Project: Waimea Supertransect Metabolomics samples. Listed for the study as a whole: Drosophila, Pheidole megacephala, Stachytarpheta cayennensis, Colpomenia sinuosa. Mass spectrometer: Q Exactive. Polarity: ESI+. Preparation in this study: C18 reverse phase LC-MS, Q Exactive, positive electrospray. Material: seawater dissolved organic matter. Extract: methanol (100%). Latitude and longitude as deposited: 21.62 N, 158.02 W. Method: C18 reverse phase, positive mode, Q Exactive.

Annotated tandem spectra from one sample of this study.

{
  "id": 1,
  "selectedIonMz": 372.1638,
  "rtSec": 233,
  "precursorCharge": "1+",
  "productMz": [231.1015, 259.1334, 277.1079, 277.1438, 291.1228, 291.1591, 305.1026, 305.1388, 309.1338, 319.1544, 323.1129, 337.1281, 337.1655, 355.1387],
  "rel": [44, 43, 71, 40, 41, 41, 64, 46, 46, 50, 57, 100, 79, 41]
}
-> Ion C17H26NO8+, likely [M+NH4]+ of C17H22O8; structure open.
Annotated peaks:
  m/z 231.1015 C14H15O3+ (loss of C3H11NO5)
  m/z 259.1334 C16H19O3+ (loss of CH7NO5)
  m/z 277.1079 C15H17O5+ (loss of C2H9NO3)
  m/z 277.1438 C16H21O4+ (loss of CH5NO4)
  m/z 291.1228 C16H19O5+ (loss of CH7NO3)
  m/z 305.1026 C16H17O6+ (loss of CH9NO2)
  m/z 309.1338 C16H21O6+ (loss of CH5NO2)
  m/z 323.1129 C16H19O7+ (loss of CH7NO)
  m/z 337.1281 C17H21O7+ (loss of H2O + NH3)
  m/z 355.1387 C17H23O8+ (loss of NH3)

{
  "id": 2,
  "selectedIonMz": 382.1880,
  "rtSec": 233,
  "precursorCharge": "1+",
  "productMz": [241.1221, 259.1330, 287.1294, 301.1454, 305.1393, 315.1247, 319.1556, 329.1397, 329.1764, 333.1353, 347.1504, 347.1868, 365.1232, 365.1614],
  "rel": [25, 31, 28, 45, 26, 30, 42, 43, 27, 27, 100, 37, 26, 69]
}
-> Ion C19H28NO7+, likely [M+NH4]+ of C19H24O7; structure open.
Annotated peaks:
  m/z 241.1221 C16H17O2+ (loss of C3H11NO5)
  m/z 259.1330 C16H19O3+ (loss of C3H9NO4)
  m/z 287.1294 C17H19O4+ (loss of C2H9NO3)
  m/z 301.1454 C18H21O4+ (loss of CH7NO3)
  m/z 305.1393 C17H21O5+ (loss of C2H7NO2)
  m/z 315.1247 C18H19O5+ (loss of CH9NO2)
  m/z 319.1556 C18H23O5+ (loss of CH5NO2)
  m/z 329.1397 C19H21O5+ (loss of 2 H2O + NH3)
  m/z 333.1353 C18H21O6+ (loss of CH7NO)
  m/z 347.1504 C19H23O6+ (loss of H2O + NH3)
  m/z 365.1614 C19H25O7+ (loss of NH3)

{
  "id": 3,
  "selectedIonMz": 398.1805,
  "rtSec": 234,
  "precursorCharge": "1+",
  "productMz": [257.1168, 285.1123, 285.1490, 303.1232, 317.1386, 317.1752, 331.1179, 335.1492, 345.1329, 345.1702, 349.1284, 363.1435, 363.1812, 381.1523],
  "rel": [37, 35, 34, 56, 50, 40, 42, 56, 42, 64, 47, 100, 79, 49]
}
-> Ion C19H28NO8+, likely [M+NH4]+ of C19H24O8; structure open.
Annotated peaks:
  m/z 285.1123 C17H17O4+ (loss of C2H11NO4)
  m/z 285.1490 C18H21O3+ (loss of CH7NO5)
  m/z 303.1232 C17H19O5+ (loss of C2H9NO3)
  m/z 317.1386 C18H21O5+ (loss of CH7NO3)
  m/z 331.1179 C18H19O6+ (loss of CH9NO2)
  m/z 335.1492 C18H23O6+ (loss of CH5NO2)
  m/z 345.1329 C19H21O6+ (loss of 2 H2O + NH3)
  m/z 349.1284 C18H21O7+ (loss of CH7NO)
  m/z 363.1435 C19H23O7+ (loss of H2O + NH3)

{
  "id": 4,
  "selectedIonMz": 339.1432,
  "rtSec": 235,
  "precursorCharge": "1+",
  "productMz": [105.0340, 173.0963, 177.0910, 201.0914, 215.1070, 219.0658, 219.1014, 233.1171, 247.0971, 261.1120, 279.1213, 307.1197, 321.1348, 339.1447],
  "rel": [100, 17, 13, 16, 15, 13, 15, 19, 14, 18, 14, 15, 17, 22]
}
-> Ion formula C17H23O7+; adduct and structure open.
Annotated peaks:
  m/z 105.0340 C7H5O+
  m/z 173.0963 C12H13O+ (loss of C5H10O6)
  m/z 177.0910 C11H13O2+ (loss of C6H10O5)
  m/z 201.0914 C13H13O2+ (loss of C4H10O5)
  m/z 215.1070 C14H15O2+ (loss of C3H8O5)
  m/z 219.0658 C12H11O4+ (loss of C5H12O3)
  m/z 219.1014 C13H15O3+ (loss of C4H8O4)
  m/z 233.1171 C14H17O3+ (loss of C3H6O4)
  m/z 247.0971 C14H15O4+ (loss of C3H8O3)
  m/z 261.1120 C15H17O4+ (loss of C2H6O3)
  m/z 307.1197 C16H19O6+ (loss of CH4O)
  m/z 321.1348 C17H21O6+ (loss of H2O)
  m/z 339.1447 precursor

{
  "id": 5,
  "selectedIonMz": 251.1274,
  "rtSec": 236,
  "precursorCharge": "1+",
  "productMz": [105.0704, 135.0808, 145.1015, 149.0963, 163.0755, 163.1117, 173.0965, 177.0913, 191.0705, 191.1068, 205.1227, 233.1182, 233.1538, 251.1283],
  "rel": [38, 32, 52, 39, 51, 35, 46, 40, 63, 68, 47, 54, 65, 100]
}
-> Ion formula C14H19O4+; adduct and structure open.
Annotated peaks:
  m/z 105.0704 C8H9+ (loss of C6H10O4)
  m/z 135.0808 C9H11O+ (loss of C5H8O3)
  m/z 145.1015 C11H13+ (loss of C3H6O4)
  m/z 149.0963 C10H13O+ (loss of C4H6O3)
  m/z 163.0755 C10H11O2+ (loss of C4H8O2)
  m/z 163.1117 C11H15O+ (loss of C3H4O3)
  m/z 173.0965 C12H13O+ (loss of C2H6O3)
  m/z 177.0913 C11H13O2+ (loss of C3H6O2)
  m/z 191.0705 C11H11O3+ (loss of C3H8O)
  m/z 191.1068 C12H15O2+ (loss of C2H4O2)
  m/z 205.1227 C13H17O2+ (loss of CH2O2)
  m/z 233.1182 C14H17O3+ (loss of H2O)
  m/z 251.1283 precursor

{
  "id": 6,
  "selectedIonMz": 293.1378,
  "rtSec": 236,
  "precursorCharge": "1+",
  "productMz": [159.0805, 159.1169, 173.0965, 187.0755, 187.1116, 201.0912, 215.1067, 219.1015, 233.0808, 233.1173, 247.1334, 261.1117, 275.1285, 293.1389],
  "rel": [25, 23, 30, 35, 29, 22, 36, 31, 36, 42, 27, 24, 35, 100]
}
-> Ion formula C16H21O5+; adduct and structure open.
Annotated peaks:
  m/z 159.0805 C11H11O+ (loss of C5H10O4)
  m/z 159.1169 C12H15+ (loss of C4H6O5)
  m/z 173.0965 C12H13O+ (loss of C4H8O4)
  m/z 187.0755 C12H11O2+ (loss of C4H10O3)
  m/z 187.1116 C13H15O+ (loss of C3H6O4)
  m/z 201.0912 C13H13O2+ (loss of C3H8O3)
  m/z 215.1067 C14H15O2+ (loss of C2H6O3)
  m/z 219.1015 C13H15O3+ (loss of C3H6O2)
  m/z 233.0808 C13H13O4+ (loss of C3H8O)
  m/z 233.1173 C14H17O3+ (loss of C2H4O2)
  m/z 247.1334 C15H19O3+ (loss of CH2O2)
  m/z 275.1285 C16H19O4+ (loss of H2O)
  m/z 293.1389 precursor

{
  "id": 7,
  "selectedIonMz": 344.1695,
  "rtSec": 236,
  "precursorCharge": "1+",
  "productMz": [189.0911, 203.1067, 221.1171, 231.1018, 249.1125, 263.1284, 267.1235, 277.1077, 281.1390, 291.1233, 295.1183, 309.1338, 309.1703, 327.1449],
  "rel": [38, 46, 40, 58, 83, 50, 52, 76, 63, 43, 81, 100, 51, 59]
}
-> Ion C16H26NO7+, likely [M+NH4]+ of C16H22O7; structure open.
Annotated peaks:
  m/z 189.0911 C12H13O2+ (loss of C4H13NO5)
  m/z 203.1067 C13H15O2+ (loss of C3H11NO5)
  m/z 221.1171 C13H17O3+ (loss of C3H9NO4)
  m/z 231.1018 C14H15O3+ (loss of C2H11NO4)
  m/z 249.1125 C14H17O4+ (loss of C2H9NO3)
  m/z 263.1284 C15H19O4+ (loss of CH7NO3)
  m/z 267.1235 C14H19O5+ (loss of C2H7NO2)
  m/z 277.1077 C15H17O5+ (loss of CH9NO2)
  m/z 281.1390 C15H21O5+ (loss of CH5NO2)
  m/z 291.1233 C16H19O5+ (loss of 2 H2O + NH3)
  m/z 295.1183 C15H19O6+ (loss of CH7NO)
  m/z 309.1338 C16H21O6+ (loss of H2O + NH3)
  m/z 327.1449 C16H23O7+ (loss of NH3)

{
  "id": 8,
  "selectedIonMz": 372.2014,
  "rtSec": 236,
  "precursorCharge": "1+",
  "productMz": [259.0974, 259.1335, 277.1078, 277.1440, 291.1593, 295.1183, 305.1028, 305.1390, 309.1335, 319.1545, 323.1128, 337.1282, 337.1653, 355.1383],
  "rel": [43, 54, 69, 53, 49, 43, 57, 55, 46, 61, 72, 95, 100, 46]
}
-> Ion C18H30NO7+, likely [M+NH4]+ of C18H26O7; structure open.
Annotated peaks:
  m/z 259.0974 C15H15O4+ (loss of C3H15NO3)
  m/z 259.1335 C16H19O3+ (loss of C2H11NO4)
  m/z 277.1078 C15H17O5+ (loss of C3H13NO2)
  m/z 277.1440 C16H21O4+ (loss of C2H9NO3)
  m/z 291.1593 C17H23O4+ (loss of CH7NO3)
  m/z 295.1183 C15H19O6+ (loss of C3H11NO)
  m/z 305.1390 C17H21O5+ (loss of CH9NO2)
  m/z 309.1335 C16H21O6+ (loss of C2H9NO)
  m/z 319.1545 C18H23O5+ (loss of 2 H2O + NH3)
  m/z 337.1653 C18H25O6+ (loss of H2O + NH3)

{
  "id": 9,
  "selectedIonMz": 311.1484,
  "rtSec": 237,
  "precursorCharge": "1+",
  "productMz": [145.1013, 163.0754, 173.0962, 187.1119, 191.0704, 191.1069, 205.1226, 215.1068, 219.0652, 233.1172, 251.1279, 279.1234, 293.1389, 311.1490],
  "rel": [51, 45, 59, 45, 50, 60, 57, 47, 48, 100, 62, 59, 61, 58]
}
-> Ion formula C16H23O6+; adduct and structure open.
Annotated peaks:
  m/z 145.1013 C11H13+ (loss of C5H10O6)
  m/z 163.0754 C10H11O2+ (loss of C6H12O4)
  m/z 173.0962 C12H13O+ (loss of C4H10O5)
  m/z 187.1119 C13H15O+ (loss of C3H8O5)
  m/z 191.0704 C11H11O3+ (loss of C5H12O3)
  m/z 191.1069 C12H15O2+ (loss of C4H8O4)
  m/z 205.1226 C13H17O2+ (loss of C3H6O4)
  m/z 215.1068 C14H15O2+ (loss of C2H8O4)
  m/z 233.1172 C14H17O3+ (loss of C2H6O3)
  m/z 251.1279 C14H19O4+ (loss of C2H4O2)
  m/z 279.1234 C15H19O5+ (loss of CH4O)
  m/z 293.1389 C16H21O5+ (loss of H2O)
  m/z 311.1490 precursor

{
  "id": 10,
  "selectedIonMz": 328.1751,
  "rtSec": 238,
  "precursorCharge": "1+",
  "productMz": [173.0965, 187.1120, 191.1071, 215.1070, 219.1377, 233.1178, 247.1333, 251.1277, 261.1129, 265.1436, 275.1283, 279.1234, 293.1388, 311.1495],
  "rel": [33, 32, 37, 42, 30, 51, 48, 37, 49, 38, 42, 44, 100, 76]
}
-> Ion C16H26NO6+, likely [M+NH4]+ of C16H22O6; structure open.
Annotated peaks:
  m/z 173.0965 C12H13O+ (loss of C4H13NO5)
  m/z 187.1120 C13H15O+ (loss of C3H11NO5)
  m/z 191.1071 C12H15O2+ (loss of C4H11NO4)
  m/z 215.1070 C14H15O2+ (loss of C2H11NO4)
  m/z 219.1377 C14H19O2+ (loss of C2H7NO4)
  m/z 233.1178 C14H17O3+ (loss of C2H9NO3)
  m/z 247.1333 C15H19O3+ (loss of CH7NO3)
  m/z 251.1277 C14H19O4+ (loss of C2H7NO2)
  m/z 261.1129 C15H17O4+ (loss of CH9NO2)
  m/z 265.1436 C15H21O4+ (loss of CH5NO2)
  m/z 275.1283 C16H19O4+ (loss of 2 H2O + NH3)
  m/z 279.1234 C15H19O5+ (loss of CH7NO)
  m/z 293.1388 C16H21O5+ (loss of H2O + NH3)
  m/z 311.1495 C16H23O6+ (loss of NH3)

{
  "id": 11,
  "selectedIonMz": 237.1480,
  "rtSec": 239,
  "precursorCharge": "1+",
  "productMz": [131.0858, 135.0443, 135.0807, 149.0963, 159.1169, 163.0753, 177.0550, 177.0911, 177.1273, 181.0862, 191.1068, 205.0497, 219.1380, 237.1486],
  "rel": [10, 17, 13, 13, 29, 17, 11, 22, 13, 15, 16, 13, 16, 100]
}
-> Ion formula C14H21O3+; adduct and structure open.
Annotated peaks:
  m/z 131.0858 C10H11+ (loss of C4H10O3)
  m/z 135.0443 C8H7O2+ (loss of C6H14O)
  m/z 135.0807 C9H11O+ (loss of C5H10O2)
  m/z 149.0963 C10H13O+ (loss of C4H8O2)
  m/z 159.1169 C12H15+ (loss of C2H6O3)
  m/z 163.0753 C10H11O2+ (loss of C4H10O)
  m/z 177.0911 C11H13O2+ (loss of C3H8O)
  m/z 177.1273 C12H17O+ (loss of C2H4O2)
  m/z 181.0862 C10H13O3+ (loss of C4H8)
  m/z 191.1068 C12H15O2+ (loss of C2H6O)
  m/z 219.1380 C14H19O2+ (loss of H2O)
  m/z 237.1486 precursor

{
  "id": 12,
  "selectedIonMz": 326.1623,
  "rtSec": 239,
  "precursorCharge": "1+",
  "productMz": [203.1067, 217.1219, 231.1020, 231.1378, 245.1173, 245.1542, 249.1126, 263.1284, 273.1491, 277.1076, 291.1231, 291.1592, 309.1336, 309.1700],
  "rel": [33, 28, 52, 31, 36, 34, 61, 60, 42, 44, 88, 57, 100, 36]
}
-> Ion C16H24NO6+, likely [M+NH4]+ of C16H20O6; structure open.
Annotated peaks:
  m/z 203.1067 C13H15O2+ (loss of C3H9NO4)
  m/z 231.1020 C14H15O3+ (loss of C2H9NO3)
  m/z 231.1378 C15H19O2+ (loss of CH5NO4)
  m/z 245.1173 C15H17O3+ (loss of CH7NO3)
  m/z 249.1126 C14H17O4+ (loss of C2H7NO2)
  m/z 263.1284 C15H19O4+ (loss of CH5NO2)
  m/z 277.1076 C15H17O5+ (loss of CH7NO)
  m/z 291.1231 C16H19O5+ (loss of H2O + NH3)
  m/z 309.1336 C16H21O6+ (loss of NH3)

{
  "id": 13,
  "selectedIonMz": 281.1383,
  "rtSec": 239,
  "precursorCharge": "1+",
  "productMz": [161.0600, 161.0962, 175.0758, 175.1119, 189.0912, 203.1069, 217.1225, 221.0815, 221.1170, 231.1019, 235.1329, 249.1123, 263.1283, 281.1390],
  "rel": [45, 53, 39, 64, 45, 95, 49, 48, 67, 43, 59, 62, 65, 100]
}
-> Ion formula C15H21O5+; adduct and structure open.
Annotated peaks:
  m/z 161.0600 C10H9O2+ (loss of C5H12O3)
  m/z 161.0962 C11H13O+ (loss of C4H8O4)
  m/z 175.0758 C11H11O2+ (loss of C4H10O3)
  m/z 175.1119 C12H15O+ (loss of C3H6O4)
  m/z 189.0912 C12H13O2+ (loss of C3H8O3)
  m/z 203.1069 C13H15O2+ (loss of C2H6O3)
  m/z 217.1225 C14H17O2+ (loss of CH2O2 + H2O)
  m/z 221.0815 C12H13O4+ (loss of C3H8O)
  m/z 221.1170 C13H17O3+ (loss of C2H4O2)
  m/z 231.1019 C14H15O3+ (loss of CH6O2)
  m/z 235.1329 C14H19O3+ (loss of CH2O2)
  m/z 249.1123 C14H17O4+ (loss of CH4O)
  m/z 263.1283 C15H19O4+ (loss of H2O)
  m/z 281.1390 precursor

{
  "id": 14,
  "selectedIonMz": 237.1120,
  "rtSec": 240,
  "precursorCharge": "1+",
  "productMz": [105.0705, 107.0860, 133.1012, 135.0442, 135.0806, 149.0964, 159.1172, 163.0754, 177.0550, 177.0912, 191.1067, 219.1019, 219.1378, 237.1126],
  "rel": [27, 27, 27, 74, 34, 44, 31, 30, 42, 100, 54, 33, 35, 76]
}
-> Ion formula C13H17O4+; adduct and structure open.
Annotated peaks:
  m/z 105.0705 C8H9+ (loss of C5H8O4)
  m/z 107.0860 C8H11+ (loss of C5H6O4)
  m/z 133.1012 C10H13+ (loss of C3H4O4)
  m/z 135.0442 C8H7O2+ (loss of C5H10O2)
  m/z 135.0806 C9H11O+ (loss of C4H6O3)
  m/z 149.0964 C10H13O+ (loss of C3H4O3)
  m/z 159.1172 C12H15+ (loss of CH2O4)
  m/z 163.0754 C10H11O2+ (loss of C3H6O2)
  m/z 177.0550 C10H9O3+ (loss of C3H8O)
  m/z 177.0912 C11H13O2+ (loss of C2H4O2)
  m/z 191.1067 C12H15O2+ (loss of CH2O2)
  m/z 219.1019 C13H15O3+ (loss of H2O)
  m/z 237.1126 precursor

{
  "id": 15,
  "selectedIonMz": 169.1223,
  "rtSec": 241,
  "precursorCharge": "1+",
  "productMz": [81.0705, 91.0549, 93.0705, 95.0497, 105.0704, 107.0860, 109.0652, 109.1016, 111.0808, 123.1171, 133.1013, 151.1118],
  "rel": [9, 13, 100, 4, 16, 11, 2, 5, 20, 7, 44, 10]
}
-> Ion C10H17O2+, likely [M+H]+ of C10H16O2; structure open.
Annotated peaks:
  m/z 81.0705 C6H9+ (loss of C4H8O2)
  m/z 91.0549 C7H7+ (loss of C3H10O2)
  m/z 93.0705 C7H9+ (loss of C3H8O2)
  m/z 95.0497 C6H7O+ (loss of C4H10O)
  m/z 105.0704 C8H9+ (loss of C2H8O2)
  m/z 107.0860 C8H11+ (loss of C2H6O2)
  m/z 109.1016 C8H13+ (loss of C2H4O2)
  m/z 111.0808 C7H11O+ (loss of C3H6O)
  m/z 123.1171 C9H15+ (loss of CH2O2)
  m/z 133.1013 C10H13+ (loss of 2 H2O)
  m/z 151.1118 C10H15O+ (loss of H2O)

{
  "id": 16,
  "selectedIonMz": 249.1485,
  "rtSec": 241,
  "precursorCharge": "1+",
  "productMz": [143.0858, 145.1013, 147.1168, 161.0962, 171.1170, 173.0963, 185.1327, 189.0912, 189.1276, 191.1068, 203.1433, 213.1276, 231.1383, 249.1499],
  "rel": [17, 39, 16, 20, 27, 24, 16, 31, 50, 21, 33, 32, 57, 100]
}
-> Ion formula C15H21O3+; adduct and structure open. Class: Prenol lipids.
Annotated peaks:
  m/z 143.0858 C11H11+ (loss of C4H10O3)
  m/z 145.1013 C11H13+ (loss of C4H8O3)
  m/z 147.1168 C11H15+ (loss of C4H6O3)
  m/z 161.0962 C11H13O+ (loss of C4H8O2)
  m/z 171.1170 C13H15+ (loss of C2H6O3)
  m/z 173.0963 C12H13O+ (loss of C3H8O2)
  m/z 185.1327 C14H17+ (loss of CH2O2 + H2O)
  m/z 189.0912 C12H13O2+ (loss of C3H8O)
  m/z 189.1276 C13H17O+ (loss of C2H4O2)
  m/z 191.1068 C12H15O2+ (loss of C3H6O)
  m/z 203.1433 C14H19O+ (loss of CH2O2)
  m/z 213.1276 C15H17O+ (loss of 2 H2O)
  m/z 231.1383 C15H19O2+ (loss of H2O)
  m/z 249.1499 precursor

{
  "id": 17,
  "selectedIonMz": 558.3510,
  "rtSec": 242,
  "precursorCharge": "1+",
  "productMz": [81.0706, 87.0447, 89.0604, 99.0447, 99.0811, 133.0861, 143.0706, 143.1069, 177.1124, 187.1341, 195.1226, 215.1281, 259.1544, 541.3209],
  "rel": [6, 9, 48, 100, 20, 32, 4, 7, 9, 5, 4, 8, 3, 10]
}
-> Ion C25H52NO12+, likely [M+NH4]+ of C25H48O12; structure open.
Annotated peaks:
  m/z 81.0706 C6H9+
  m/z 87.0447 C4H7O2+
  m/z 89.0604 C4H9O2+
  m/z 99.0447 C5H7O2+
  m/z 99.0811 C6H11O+
  m/z 133.0861 C6H13O3+
  m/z 143.0706 C7H11O3+
  m/z 143.1069 C8H15O2+
  m/z 177.1124 C8H17O4+
  m/z 187.1341 C10H19O3+
  m/z 215.1281 C11H19O4+

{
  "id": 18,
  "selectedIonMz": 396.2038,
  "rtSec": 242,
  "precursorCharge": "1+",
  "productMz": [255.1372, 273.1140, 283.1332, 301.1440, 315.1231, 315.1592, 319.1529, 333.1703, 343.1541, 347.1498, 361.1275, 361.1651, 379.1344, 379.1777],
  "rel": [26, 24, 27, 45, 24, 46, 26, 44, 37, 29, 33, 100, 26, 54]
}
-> Ion C20H30NO7+, likely [M+NH4]+ of C20H26O7; structure open.
Annotated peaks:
  m/z 283.1332 C18H19O3+ (loss of C2H11NO4)
  m/z 301.1440 C18H21O4+ (loss of C2H9NO3)
  m/z 315.1231 C18H19O5+ (loss of C2H11NO2)
  m/z 315.1592 C19H23O4+ (loss of CH7NO3)
  m/z 333.1703 C19H25O5+ (loss of CH5NO2)
  m/z 343.1541 C20H23O5+ (loss of 2 H2O + NH3)
  m/z 347.1498 C19H23O6+ (loss of CH7NO)
  m/z 361.1651 C20H25O6+ (loss of H2O + NH3)
  m/z 379.1777 C20H27O7+ (loss of NH3)

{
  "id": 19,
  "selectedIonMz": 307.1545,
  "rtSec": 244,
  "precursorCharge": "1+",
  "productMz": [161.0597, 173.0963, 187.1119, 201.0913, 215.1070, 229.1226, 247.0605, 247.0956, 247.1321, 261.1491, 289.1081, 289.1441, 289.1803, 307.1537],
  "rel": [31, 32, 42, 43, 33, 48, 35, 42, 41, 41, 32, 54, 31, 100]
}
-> Ion formula C17H23O5+; adduct and structure open.
Annotated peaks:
  m/z 161.0597 C10H9O2+ (loss of C7H14O3)
  m/z 173.0963 C12H13O+ (loss of C5H10O4)
  m/z 187.1119 C13H15O+ (loss of C4H8O4)
  m/z 201.0913 C13H13O2+ (loss of C4H10O3)
  m/z 215.1070 C14H15O2+ (loss of C3H8O3)
  m/z 229.1226 C15H17O2+ (loss of C2H6O3)
  m/z 261.1491 C16H21O3+ (loss of CH2O2)
  m/z 289.1441 C17H21O4+ (loss of H2O)
  m/z 307.1537 precursor

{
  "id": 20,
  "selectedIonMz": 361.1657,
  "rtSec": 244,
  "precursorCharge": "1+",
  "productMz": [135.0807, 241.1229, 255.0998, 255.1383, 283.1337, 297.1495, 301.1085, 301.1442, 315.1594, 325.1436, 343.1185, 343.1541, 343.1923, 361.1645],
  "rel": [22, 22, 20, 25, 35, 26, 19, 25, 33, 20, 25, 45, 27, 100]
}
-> Ion formula C20H25O6+; adduct and structure open.
Annotated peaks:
  m/z 135.0807 C9H11O+
  m/z 241.1229 C16H17O2+ (loss of C4H8O4)
  m/z 255.1383 C17H19O2+ (loss of C3H6O4)
  m/z 283.1337 C18H19O3+ (loss of C2H6O3)
  m/z 297.1495 C19H21O3+ (loss of CH2O2 + H2O)
  m/z 301.1085 C17H17O5+ (loss of C3H8O)
  m/z 301.1442 C18H21O4+ (loss of C2H4O2)
  m/z 315.1594 C19H23O4+ (loss of CH2O2)
  m/z 325.1436 C20H21O4+ (loss of 2 H2O)
  m/z 343.1541 C20H23O5+ (loss of H2O)
  m/z 361.1645 precursor

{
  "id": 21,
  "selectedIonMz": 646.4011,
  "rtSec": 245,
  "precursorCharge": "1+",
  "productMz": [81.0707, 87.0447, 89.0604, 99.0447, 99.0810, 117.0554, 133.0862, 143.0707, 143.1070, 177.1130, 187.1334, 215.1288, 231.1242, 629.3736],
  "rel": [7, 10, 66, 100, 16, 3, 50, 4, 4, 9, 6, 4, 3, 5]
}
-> Ion C29H60NO14+, likely [M+NH4]+ of C29H56O14; structure open. Class: Carboxylic acids and derivatives.
Annotated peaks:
  m/z 81.0707 C6H9+
  m/z 87.0447 C4H7O2+
  m/z 89.0604 C4H9O2+
  m/z 99.0447 C5H7O2+
  m/z 99.0810 C6H11O+
  m/z 133.0862 C6H13O3+
  m/z 143.0707 C7H11O3+
  m/z 143.1070 C8H15O2+
  m/z 177.1130 C8H17O4+
  m/z 187.1334 C10H19O3+
  m/z 215.1288 C11H19O4+
  m/z 629.3736 C29H57O14+ (loss of NH3)
Candidates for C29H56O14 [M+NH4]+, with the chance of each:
  C#CCOCCOCCOCCOCCOCCOCCOCCOCCOCCOCCOCCOCCOCCO, p=21%
  something else, p=79%

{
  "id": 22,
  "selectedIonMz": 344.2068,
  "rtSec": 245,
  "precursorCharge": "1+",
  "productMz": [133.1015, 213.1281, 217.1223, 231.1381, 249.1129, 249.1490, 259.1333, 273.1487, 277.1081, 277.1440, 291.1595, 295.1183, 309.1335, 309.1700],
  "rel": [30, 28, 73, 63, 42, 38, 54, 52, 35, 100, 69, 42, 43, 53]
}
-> Ion C17H30NO6+, likely [M+NH4]+ of C17H26O6; structure open.
Annotated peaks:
  m/z 133.1015 C10H13+
  m/z 213.1281 C15H17O+ (loss of C2H13NO5)
  m/z 217.1223 C14H17O2+ (loss of C3H13NO4)
  m/z 231.1381 C15H19O2+ (loss of C2H11NO4)
  m/z 249.1129 C14H17O4+ (loss of C3H13NO2)
  m/z 249.1490 C15H21O3+ (loss of C2H9NO3)
  m/z 259.1333 C16H19O3+ (loss of CH11NO3)
  m/z 273.1487 C17H21O3+ (loss of H9NO3)
  m/z 277.1440 C16H21O4+ (loss of CH9NO2)
  m/z 291.1595 C17H23O4+ (loss of 2 H2O + NH3)
  m/z 309.1700 C17H25O5+ (loss of H2O + NH3)

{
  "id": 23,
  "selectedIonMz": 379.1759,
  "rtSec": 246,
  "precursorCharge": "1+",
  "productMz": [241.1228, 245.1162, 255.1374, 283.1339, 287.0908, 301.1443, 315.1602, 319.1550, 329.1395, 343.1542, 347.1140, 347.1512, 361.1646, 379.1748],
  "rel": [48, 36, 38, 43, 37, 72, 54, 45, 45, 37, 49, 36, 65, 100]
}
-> Ion formula C20H27O7+; adduct and structure open.
Annotated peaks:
  m/z 241.1228 C16H17O2+ (loss of C4H10O5)
  m/z 283.1339 C18H19O3+ (loss of C2H8O4)
  m/z 301.1443 C18H21O4+ (loss of C2H6O3)
  m/z 315.1602 C19H23O4+ (loss of CH2O2 + H2O)
  m/z 319.1550 C18H23O5+ (loss of C2H4O2)
  m/z 329.1395 C19H21O5+ (loss of CH6O2)
  m/z 343.1542 C20H23O5+ (loss of 2 H2O)
  m/z 347.1512 C19H23O6+ (loss of CH4O)
  m/z 361.1646 C20H25O6+ (loss of H2O)
  m/z 379.1748 precursor

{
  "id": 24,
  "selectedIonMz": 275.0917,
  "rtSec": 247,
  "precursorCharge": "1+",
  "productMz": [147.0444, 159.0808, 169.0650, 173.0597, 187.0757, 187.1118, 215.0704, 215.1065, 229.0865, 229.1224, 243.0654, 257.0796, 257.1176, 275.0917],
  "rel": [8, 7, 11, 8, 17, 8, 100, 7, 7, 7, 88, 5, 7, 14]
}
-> Ion formula C15H15O5+; adduct and structure open.
Annotated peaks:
  m/z 147.0444 C9H7O2+ (loss of C6H8O3)
  m/z 159.0808 C11H11O+ (loss of C4H4O4)
  m/z 169.0650 C12H9O+ (loss of C3H6O4)
  m/z 173.0597 C11H9O2+ (loss of C4H6O3)
  m/z 187.0757 C12H11O2+ (loss of C3H4O3)
  m/z 187.1118 C13H15O+ (loss of C2O4)
  m/z 215.0704 C13H11O3+ (loss of C2H4O2)
  m/z 229.0865 C14H13O3+ (loss of CH2O2)
  m/z 243.0654 C14H11O4+ (loss of CH4O)
  m/z 275.0917 precursor

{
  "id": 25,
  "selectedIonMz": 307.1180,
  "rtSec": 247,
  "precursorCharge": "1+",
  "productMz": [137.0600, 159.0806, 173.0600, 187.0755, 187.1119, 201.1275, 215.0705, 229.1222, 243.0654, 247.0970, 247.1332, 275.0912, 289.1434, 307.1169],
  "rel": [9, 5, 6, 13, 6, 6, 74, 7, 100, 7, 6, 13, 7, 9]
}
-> Ion formula C16H19O6+; adduct and structure open.
Annotated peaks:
  m/z 137.0600 C8H9O2+ (loss of C8H10O4)
  m/z 159.0806 C11H11O+ (loss of C5H8O5)
  m/z 173.0600 C11H9O2+ (loss of C5H10O4)
  m/z 187.0755 C12H11O2+ (loss of C4H8O4)
  m/z 187.1119 C13H15O+ (loss of C3H4O5)
  m/z 201.1275 C14H17O+ (loss of C2H2O5)
  m/z 215.0705 C13H11O3+ (loss of C3H8O3)
  m/z 229.1222 C15H17O2+ (loss of CH2O4)
  m/z 243.0654 C14H11O4+ (loss of C2H8O2)
  m/z 247.0970 C14H15O4+ (loss of C2H4O2)
  m/z 275.0912 C15H15O5+ (loss of CH4O)
  m/z 307.1169 precursor

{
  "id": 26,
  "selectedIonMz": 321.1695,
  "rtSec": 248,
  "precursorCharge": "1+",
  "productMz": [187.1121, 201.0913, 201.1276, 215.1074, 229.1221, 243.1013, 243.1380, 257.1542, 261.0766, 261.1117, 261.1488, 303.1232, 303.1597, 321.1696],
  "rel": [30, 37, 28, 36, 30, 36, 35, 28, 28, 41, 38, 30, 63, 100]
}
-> Ion formula C18H25O5+; adduct and structure open.
Annotated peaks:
  m/z 187.1121 C13H15O+ (loss of C5H10O4)
  m/z 201.0913 C13H13O2+ (loss of C5H12O3)
  m/z 201.1276 C14H17O+ (loss of C4H8O4)
  m/z 215.1074 C14H15O2+ (loss of C4H10O3)
  m/z 229.1221 C15H17O2+ (loss of C3H8O3)
  m/z 243.1013 C15H15O3+ (loss of C3H10O2)
  m/z 243.1380 C16H19O2+ (loss of C2H6O3)
  m/z 257.1542 C17H21O2+ (loss of CH2O2 + H2O)
  m/z 261.1488 C16H21O3+ (loss of C2H4O2)
  m/z 303.1597 C18H23O4+ (loss of H2O)
  m/z 321.1696 precursor

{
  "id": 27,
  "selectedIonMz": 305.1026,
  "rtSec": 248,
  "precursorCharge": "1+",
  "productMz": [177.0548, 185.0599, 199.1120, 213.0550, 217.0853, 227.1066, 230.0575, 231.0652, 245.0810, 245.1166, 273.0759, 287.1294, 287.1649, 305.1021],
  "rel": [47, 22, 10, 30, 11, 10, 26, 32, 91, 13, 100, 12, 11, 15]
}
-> Ion formula C16H17O6+; adduct and structure open.
Annotated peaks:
  m/z 177.0548 C10H9O3+ (loss of C6H8O3)
  m/z 185.0599 C12H9O2+ (loss of C4H8O4)
  m/z 199.1120 C14H15O+ (loss of C2H2O5)
  m/z 213.0550 C13H9O3+ (loss of C3H8O3)
  m/z 227.1066 C15H15O2+ (loss of CH2O4)
  m/z 230.0575 C13H10O4+•
  m/z 231.0652 C13H11O4+ (loss of C3H6O2)
  m/z 245.0810 C14H13O4+ (loss of C2H4O2)
  m/z 273.0759 C15H13O5+ (loss of CH4O)
  m/z 305.1021 precursor

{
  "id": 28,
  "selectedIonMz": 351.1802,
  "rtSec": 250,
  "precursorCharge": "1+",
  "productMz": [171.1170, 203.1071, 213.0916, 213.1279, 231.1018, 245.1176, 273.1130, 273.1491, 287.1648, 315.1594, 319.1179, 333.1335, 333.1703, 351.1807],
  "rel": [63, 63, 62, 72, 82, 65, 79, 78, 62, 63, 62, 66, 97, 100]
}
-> Ion formula C19H27O6+; adduct and structure open.
Annotated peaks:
  m/z 171.1170 C13H15+ (loss of C6H12O6)
  m/z 203.1071 C13H15O2+ (loss of C6H12O4)
  m/z 213.1279 C15H17O+ (loss of C4H10O5)
  m/z 231.1018 C14H15O3+ (loss of C5H12O3)
  m/z 245.1176 C15H17O3+ (loss of C4H10O3)
  m/z 273.1130 C16H17O4+ (loss of C3H10O2)
  m/z 273.1491 C17H21O3+ (loss of C2H6O3)
  m/z 287.1648 C18H23O3+ (loss of CH2O2 + H2O)
  m/z 315.1594 C19H23O4+ (loss of 2 H2O)
  m/z 333.1703 C19H25O5+ (loss of H2O)
  m/z 351.1807 precursor

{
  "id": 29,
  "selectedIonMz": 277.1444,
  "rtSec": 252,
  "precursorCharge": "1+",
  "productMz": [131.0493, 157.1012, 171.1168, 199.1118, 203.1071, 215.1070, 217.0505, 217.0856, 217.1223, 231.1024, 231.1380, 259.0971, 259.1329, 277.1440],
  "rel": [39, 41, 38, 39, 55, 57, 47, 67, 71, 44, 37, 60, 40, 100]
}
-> Ion formula C16H21O4+; adduct and structure open.
Annotated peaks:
  m/z 131.0493 C9H7O+ (loss of C7H14O3)
  m/z 157.1012 C12H13+ (loss of C4H8O4)
  m/z 171.1168 C13H15+ (loss of C3H6O4)
  m/z 199.1118 C14H15O+ (loss of C2H6O3)
  m/z 203.1071 C13H15O2+ (loss of C3H6O2)
  m/z 215.1070 C14H15O2+ (loss of C2H6O2)
  m/z 217.1223 C14H17O2+ (loss of C2H4O2)
  m/z 231.1024 C14H15O3+ (loss of C2H6O)
  m/z 231.1380 C15H19O2+ (loss of CH2O2)
  m/z 259.1329 C16H19O3+ (loss of H2O)
  m/z 277.1440 precursor

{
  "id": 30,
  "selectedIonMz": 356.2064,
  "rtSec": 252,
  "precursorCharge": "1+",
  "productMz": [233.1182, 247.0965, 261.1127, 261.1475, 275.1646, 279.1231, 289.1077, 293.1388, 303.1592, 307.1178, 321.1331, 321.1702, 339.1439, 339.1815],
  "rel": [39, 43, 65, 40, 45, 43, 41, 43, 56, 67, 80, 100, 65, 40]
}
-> Ion C18H30NO6+, likely [M+NH4]+ of C18H26O6; structure open.
Annotated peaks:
  m/z 261.1127 C15H17O4+ (loss of C3H13NO2)
  m/z 275.1646 C17H23O3+ (loss of CH7NO3)
  m/z 279.1231 C15H19O5+ (loss of C3H11NO)
  m/z 293.1388 C16H21O5+ (loss of C2H9NO)
  m/z 303.1592 C18H23O4+ (loss of 2 H2O + NH3)
  m/z 321.1702 C18H25O5+ (loss of H2O + NH3)
  m/z 339.1815 C18H27O6+ (loss of NH3)
